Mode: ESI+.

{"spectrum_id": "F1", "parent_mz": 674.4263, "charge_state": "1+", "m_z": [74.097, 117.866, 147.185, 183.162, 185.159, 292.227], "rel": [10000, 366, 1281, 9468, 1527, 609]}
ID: Unknown. It comes off at 2.3 min.

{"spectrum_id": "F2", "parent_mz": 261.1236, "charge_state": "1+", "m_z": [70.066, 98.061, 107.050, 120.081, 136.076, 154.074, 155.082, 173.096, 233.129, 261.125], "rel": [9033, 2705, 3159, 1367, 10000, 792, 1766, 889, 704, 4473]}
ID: Putatively cyclo(tyrosyl-prolyl) (C14H16N2O3, [M+H]+): O=C1C(Cc2ccc(O)cc2)N=C(O)C2CCCN12 Isomers are not excluded. It comes off at 2.2 min.
Assigned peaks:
- 261.125 precursor
- 233.129 C13H17N2O2+ (CO lost)
- 155.082 C7H11N2O2+ (*C1N=C(O)C2CCCN2C1=O)
- 136.076 C8H10NO+ tyrosine immonium
- 107.050 C7H7O+ hydroxybenzyl
- 98.061 C5H8NO+ (C9H9NO2 lost)
- 70.066 C4H8N+ pyrrolinium (proline/pyrrolidine immonium)

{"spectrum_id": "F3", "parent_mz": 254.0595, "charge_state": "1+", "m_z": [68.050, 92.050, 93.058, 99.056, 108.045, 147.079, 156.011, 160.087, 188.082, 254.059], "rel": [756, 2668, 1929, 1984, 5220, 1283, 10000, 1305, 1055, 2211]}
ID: C10H12N3O3S+; most likely C10H11N3O3S as [M+H]+. No structure assigned. Likely class: Benzene and substituted derivatives. (p = 1.00). It comes off at 2.2 min.
Assigned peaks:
- 254.059 precursor
- 188.082 C10H10N3O+ (H2O2S lost)
- 160.087 C9H10N3+ (CH2O3S lost)
- 156.011 C6H6NO2S+ (C4H6N2O lost)
- 147.079 C8H9N3+•
- 108.045 C6H6NO+ (C4H6N2O2S lost)
- 99.056 C4H7N2O+ (C6H5NO2S lost)
- 93.058 C6H7N+•
- 92.050 C6H6N+ (C4H6N2O3S lost)
- 68.050 C4H6N+ (C6H6N2O3S lost)

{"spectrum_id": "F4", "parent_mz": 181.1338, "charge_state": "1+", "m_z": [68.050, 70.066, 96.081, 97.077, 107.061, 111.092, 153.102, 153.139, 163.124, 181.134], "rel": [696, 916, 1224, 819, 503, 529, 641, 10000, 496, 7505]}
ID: Composition C10H17N2O+; not identified further. (p = 1.00). It comes off at 2.3 min.
Assigned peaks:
- 181.134 precursor
- 163.124 C10H15N2+ (H2O lost)
- 153.139 C9H17N2+ (CO lost)
- 153.102 C8H13N2O+ (C2H4 lost)
- 111.092 C6H11N2+ (C4H6O lost)
- 107.061 C6H7N2+ (C4H10O lost)
- 97.077 C5H9N2+ (C5H8O lost)
- 96.081 C6H10N+ (C4H7NO lost)
- 70.066 C4H8N+ (C6H9NO lost)
- 68.050 C4H6N+ (C6H11NO lost)

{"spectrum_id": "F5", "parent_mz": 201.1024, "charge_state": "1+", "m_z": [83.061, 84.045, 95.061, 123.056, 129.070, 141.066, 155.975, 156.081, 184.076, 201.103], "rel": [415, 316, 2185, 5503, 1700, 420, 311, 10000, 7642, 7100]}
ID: Level 4: C12H13N2O+. It comes off at 2.3 min.
Assigned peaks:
- 201.103 precursor
- 184.076 C12H10NO+ (NH3 lost)
- 156.081 C11H10N+ (CH3NO lost)
- 129.070 C10H9+ (C2H4N2O lost)
- 123.056 C6H7N2O+ (C6H6 lost)
- 95.061 C5H7N2+ (C7H6O lost)
- 83.061 C4H7N2+ (C8H6O lost)

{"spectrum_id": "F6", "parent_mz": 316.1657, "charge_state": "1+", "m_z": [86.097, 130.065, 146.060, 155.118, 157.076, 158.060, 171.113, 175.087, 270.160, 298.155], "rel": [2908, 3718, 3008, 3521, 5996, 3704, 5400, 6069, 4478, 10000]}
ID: C17H21N3O3, [M+H]+, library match (level 2). SMILES CC(C)CC1NC(=O)C2CC3(O)c4ccccc4NC3N2C1=O A positional isomer or stereoisomer could give the same spectrum. It comes off at 2.3 min.
Assigned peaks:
- 298.155 C17H20N3O2+ (H2O lost)
- 270.160 C16H20N3O+ (CH2O2 lost)
- 175.087 C10H11N2O+ (C7H11NO2 lost)
- 171.113 C8H15N2O2+ (C9H7NO lost)
- 158.060 C10H8NO+ (C7H14N2O2 lost)
- 157.076 C10H9N2+ (C7H13NO3 lost)
- 155.118 C8H15N2O+ (C9H7NO2 lost)
- 146.060 C9H8NO+ (C8H14N2O2 lost)
- 130.065 C9H8N+ (C8H14N2O3 lost)
- 86.097 C5H12N+

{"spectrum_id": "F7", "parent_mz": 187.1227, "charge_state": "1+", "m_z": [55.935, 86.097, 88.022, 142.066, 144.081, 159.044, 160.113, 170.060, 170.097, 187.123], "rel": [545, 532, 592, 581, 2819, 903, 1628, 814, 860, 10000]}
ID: Composition C12H15N2+; not identified further. (p = 0.94). It comes off at 2.2 min.
Assigned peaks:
- 187.123 precursor
- 170.097 C12H12N+ (NH3 lost)
- 160.113 C11H14N+ (HCN lost)
- 144.081 C10H10N+ (C2H5N lost)
- 142.066 C10H8N+ (C2H7N lost)

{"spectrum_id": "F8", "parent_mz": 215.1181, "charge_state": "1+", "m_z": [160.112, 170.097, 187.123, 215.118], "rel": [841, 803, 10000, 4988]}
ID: Composition C13H15N2O+; not identified further. Possibly formed in the source. (p = 0.99). It comes off at 2.2 min.
Assigned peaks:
- 215.118 precursor
- 187.123 C12H15N2+ (CO lost)
- 170.097 C12H12N+ (CH3NO lost)
- 160.112 C11H14N+ (C2HNO lost)

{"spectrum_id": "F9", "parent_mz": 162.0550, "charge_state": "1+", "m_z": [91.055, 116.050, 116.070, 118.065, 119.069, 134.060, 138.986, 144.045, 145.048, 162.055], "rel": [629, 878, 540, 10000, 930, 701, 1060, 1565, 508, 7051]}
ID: Neutral formula C9H7NO2 ([M+H]+); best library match Indole-3-carboxylic acid, SMILES c1(C(=O)O)c[nH]c2ccccc12. It comes off at 2.2 min.
Assigned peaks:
- 162.055 precursor
- 144.045 C9H6NO+ (H2O lost)
- 134.060 C8H8NO+ (CO lost)
- 118.065 C8H8N+ (CO2 lost)
- 116.050 C8H6N+ (CH2O2 lost)
- 91.055 C7H7+ (C2HNO2 lost)

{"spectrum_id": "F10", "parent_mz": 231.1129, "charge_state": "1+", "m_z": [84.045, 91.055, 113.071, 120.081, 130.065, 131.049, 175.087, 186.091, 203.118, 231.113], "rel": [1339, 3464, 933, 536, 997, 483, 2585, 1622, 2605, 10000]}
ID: Composition C13H15N2O2+; not identified further. (p = 0.99). It comes off at 2.2 min.
Assigned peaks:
- 231.113 precursor
- 203.118 C12H15N2O+ (CO lost)
- 186.091 C12H12NO+ (CH3NO lost)
- 175.087 C10H11N2O+ (C3H4O lost)
- 131.049 C9H7O+ (C4H8N2O lost)
- 130.065 C9H8N+ (C4H7NO2 lost)
- 120.081 C8H10N+ (C5H5NO2 lost)
- 113.071 C5H9N2O+ (C8H6O lost)
- 91.055 C7H7+ (C6H8N2O2 lost)
- 84.045 C4H6NO+ (C9H9NO lost)

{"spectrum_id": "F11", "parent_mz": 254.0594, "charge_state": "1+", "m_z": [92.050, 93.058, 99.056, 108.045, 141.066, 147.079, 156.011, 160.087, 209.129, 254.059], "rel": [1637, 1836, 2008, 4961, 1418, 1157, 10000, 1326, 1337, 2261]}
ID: C10H12N3O3S+; most likely C10H11N3O3S as [M+H]+. No structure assigned. (p = 0.99). It comes off at 2.3 min.
Assigned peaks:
- 254.059 precursor
- 160.087 C9H10N3+ (CH2O3S lost)
- 156.011 C6H6NO2S+ (C4H6N2O lost)
- 147.079 C8H9N3+•
- 141.066 C6H9N2O2+ (C4H3NOS lost)
- 108.045 C6H6NO+ (C4H6N2O2S lost)
- 99.056 C4H7N2O+ (C6H5NO2S lost)
- 93.058 C6H7N+•
- 92.050 C6H6N+ (C4H6N2O3S lost)

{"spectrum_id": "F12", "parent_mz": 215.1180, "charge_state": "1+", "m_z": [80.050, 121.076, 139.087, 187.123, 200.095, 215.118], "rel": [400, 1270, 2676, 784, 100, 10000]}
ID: Composition C13H15N2O+; not identified further. Possibly formed in the source. (p = 1.00). It comes off at 2.3 min.
Assigned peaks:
- 215.118 precursor
- 187.123 C12H15N2+ (CO lost)
- 139.087 C7H11N2O+ (C6H4 lost)
- 121.076 C7H9N2+ (C6H6O lost)
- 80.050 C5H6N+ (C8H9NO lost)

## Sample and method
Source: Bacillus subtilis
Treatment: sulfadimethoxine
Dataset: ChemProp2-Xenobiotic Metabolism
